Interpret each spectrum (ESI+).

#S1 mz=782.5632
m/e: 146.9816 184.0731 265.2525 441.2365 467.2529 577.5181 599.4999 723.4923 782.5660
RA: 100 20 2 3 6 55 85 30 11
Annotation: Lipid PC 34:1 (C42H82NO8P, [M+Na]+); chains and positions are not fixed. (p = 0.97). Retention 20.4 min.
Peak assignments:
- 782.5660 C42H82NNaO8P+ (precursor)
- 723.4923 C39H73NaO8P+
- 577.5181 C37H69O4+
- 467.2529 C23H41NaO6P+
- 146.9816 C2H5NaO4P+

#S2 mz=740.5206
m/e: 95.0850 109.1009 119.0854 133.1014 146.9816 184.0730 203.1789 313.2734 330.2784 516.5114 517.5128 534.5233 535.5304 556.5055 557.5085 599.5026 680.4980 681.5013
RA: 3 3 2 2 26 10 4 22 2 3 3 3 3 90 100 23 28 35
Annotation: Ion formula C41H75NO8P+; adduct and structure open. (p = 1.00). Retention 19.4 min.
Peak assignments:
- 680.4980 C39H71NO6P+
- 599.5026 C39H67O4+
- 313.2734 C19H37O3+
- 203.1789 C15H23+
- 184.0730 C5H15NO4P+

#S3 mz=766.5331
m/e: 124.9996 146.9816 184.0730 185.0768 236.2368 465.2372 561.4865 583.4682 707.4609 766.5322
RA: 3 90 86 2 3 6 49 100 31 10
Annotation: C41H78NNaO8P+; most likely C41H78NO8P as [M+Na]+. No structure assigned. Class: Glycerophospholipids. (p = 0.98). Retention 18.1 min.
Peak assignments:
- 766.5322 C41H78NNaO8P+ (precursor)
- 707.4609 C38H69NaO8P+
- 561.4865 C36H65O4+
- 465.2372 C23H39NaO6P+
- 146.9816 C2H5NaO4P+

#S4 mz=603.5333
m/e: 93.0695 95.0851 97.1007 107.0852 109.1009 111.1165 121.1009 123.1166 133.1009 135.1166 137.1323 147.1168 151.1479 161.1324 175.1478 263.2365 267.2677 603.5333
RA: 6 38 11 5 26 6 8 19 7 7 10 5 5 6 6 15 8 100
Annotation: C39H71O4+; most likely C39H72O5 as [M+H-H2O]+. No structure assigned. Class: Glycerolipids. (p = 0.92). Retention 17.3 min.
Peak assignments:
- 603.5333 C39H71O4+ (precursor)
- 267.2677 C18H35O+
- 263.2365 C18H31O+
- 175.1478 C13H19+
- 161.1324 C12H17+
- 151.1479 C11H19+
- 147.1168 C11H15+
- 137.1323 C10H17+
- 135.1166 C10H15+
- 133.1009 C10H13+
- 123.1166 C9H15+
- 121.1009 C9H13+
- 111.1165 C8H15+
- 109.1009 C8H13+
- 107.0852 C8H11+
- 97.1007 C7H13+
- 95.0851 C7H11+
- 93.0695 C7H9+

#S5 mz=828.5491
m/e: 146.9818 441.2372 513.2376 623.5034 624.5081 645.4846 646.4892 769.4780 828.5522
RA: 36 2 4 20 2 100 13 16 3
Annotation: C46H80NNaO8P+; most likely C46H80NO8P as [M+Na]+. No structure assigned. (p = 0.97). Retention 18.2 min.
Peak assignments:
- 828.5522 C46H80NNaO8P+ (precursor)
- 769.4780 C43H71NaO8P+
- 623.5034 C41H67O4+
- 513.2376 C27H39NaO6P+
- 146.9818 C2H5NaO4P+

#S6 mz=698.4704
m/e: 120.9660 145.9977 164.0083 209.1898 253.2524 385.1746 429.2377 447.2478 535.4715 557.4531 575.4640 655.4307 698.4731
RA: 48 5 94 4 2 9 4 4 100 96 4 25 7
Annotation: C36H70NNaO8P+; most likely C36H70NO8P as [M+Na]+. No structure assigned. (p = 0.99). Retention 18.1 min.
Peak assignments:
- 698.4731 C36H70NNaO8P+ (precursor)
- 655.4307 C34H65NaO8P+
- 557.4531 C34H62NaO4+
- 535.4715 C34H63O4+
- 385.1746 C17H31NaO6P+
- 164.0083 C2H8NNaO4P+
- 145.9977 C2H6NNaO3P+

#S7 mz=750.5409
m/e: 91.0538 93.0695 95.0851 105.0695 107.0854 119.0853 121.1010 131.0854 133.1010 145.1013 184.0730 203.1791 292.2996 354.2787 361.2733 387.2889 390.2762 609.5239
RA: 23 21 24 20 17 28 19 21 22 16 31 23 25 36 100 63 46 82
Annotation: Ion formula C43H77NO7P+; adduct and structure open. (p = 0.99). Retention 20.0 min.
Peak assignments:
- 609.5239 C41H69O3+
- 390.2762 C20H41NO4P+
- 387.2889 C25H39O3+
- 361.2733 C23H37O3+
- 354.2787 C24H36NO+
- 292.2996 C20H38N+
- 203.1791 C15H23+
- 184.0730 C5H15NO4P+
- 145.1013 C11H13+
- 133.1010 C10H13+
- 131.0854 C10H11+
- 121.1010 C9H13+
- 119.0853 C9H11+
- 107.0854 C8H11+
- 105.0695 C8H9+
- 95.0851 C7H11+
- 93.0695 C7H9+
- 91.0538 C7H7+

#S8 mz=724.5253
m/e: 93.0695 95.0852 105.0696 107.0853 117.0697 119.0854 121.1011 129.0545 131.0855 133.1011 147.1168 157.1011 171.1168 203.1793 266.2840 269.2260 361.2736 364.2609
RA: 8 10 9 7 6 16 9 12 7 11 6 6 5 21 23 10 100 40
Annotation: Ion formula C41H75NO7P+; adduct and structure open. (p = 1.00). Retention 20.2 min.
Peak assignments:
- 364.2609 C18H39NO4P+
- 361.2736 C23H37O3+
- 269.2260 C20H29+
- 266.2840 C18H36N+
- 203.1793 C15H23+
- 171.1168 C13H15+
- 157.1011 C12H13+
- 147.1168 C11H15+
- 133.1011 C10H13+
- 131.0855 C10H11+
- 129.0545 C6H9O3+
- 121.1011 C9H13+
- 119.0854 C9H11+
- 117.0697 C9H9+
- 107.0853 C8H11+
- 105.0696 C8H9+
- 95.0852 C7H11+
- 93.0695 C7H9+

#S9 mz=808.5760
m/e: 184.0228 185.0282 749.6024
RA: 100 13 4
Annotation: Not annotated. Retention 18.6 min.

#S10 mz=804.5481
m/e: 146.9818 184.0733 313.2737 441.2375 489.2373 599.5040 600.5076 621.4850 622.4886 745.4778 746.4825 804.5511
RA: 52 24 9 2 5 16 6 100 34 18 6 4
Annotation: C44H80NNaO8P+; most likely C44H80NO8P as [M+Na]+. No structure assigned. (p = 0.93). Retention 18.7 min.
Peak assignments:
- 804.5511 C44H80NNaO8P+ (precursor)
- 745.4778 C41H71NaO8P+
- 599.5040 C39H67O4+
- 489.2373 C25H39NaO6P+
- 313.2737 C19H37O3+
- 146.9818 C2H5NaO4P+

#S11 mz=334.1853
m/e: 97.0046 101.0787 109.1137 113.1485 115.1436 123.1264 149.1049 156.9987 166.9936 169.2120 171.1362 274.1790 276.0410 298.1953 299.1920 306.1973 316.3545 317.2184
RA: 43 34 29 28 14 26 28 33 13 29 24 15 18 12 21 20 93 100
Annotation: Unassigned. Retention 16.2 min.

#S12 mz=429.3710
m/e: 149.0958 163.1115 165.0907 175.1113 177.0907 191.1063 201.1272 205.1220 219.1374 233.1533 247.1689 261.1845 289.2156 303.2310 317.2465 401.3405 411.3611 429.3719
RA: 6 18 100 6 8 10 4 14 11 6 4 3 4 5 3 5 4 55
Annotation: Ion formula C29H49O2+; adduct and structure open. (p = 0.95). Retention 16.1 min.
Peak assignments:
- 429.3719 C29H49O2+ (precursor)
- 401.3405 C27H45O2+
- 303.2310 C20H31O2+
- 289.2156 C19H29O2+
- 247.1689 C16H23O2+
- 233.1533 C15H21O2+
- 219.1374 C14H19O2+
- 205.1220 C13H17O2+
- 191.1063 C12H15O2+
- 177.0907 C11H13O2+
- 175.1113 C12H15O+
- 165.0907 C10H13O2+
- 163.1115 C11H15O+
- 149.0958 C10H13O+

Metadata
Source: Homo sapiens
Mass spectrometer: LTQ Velos ETD
Study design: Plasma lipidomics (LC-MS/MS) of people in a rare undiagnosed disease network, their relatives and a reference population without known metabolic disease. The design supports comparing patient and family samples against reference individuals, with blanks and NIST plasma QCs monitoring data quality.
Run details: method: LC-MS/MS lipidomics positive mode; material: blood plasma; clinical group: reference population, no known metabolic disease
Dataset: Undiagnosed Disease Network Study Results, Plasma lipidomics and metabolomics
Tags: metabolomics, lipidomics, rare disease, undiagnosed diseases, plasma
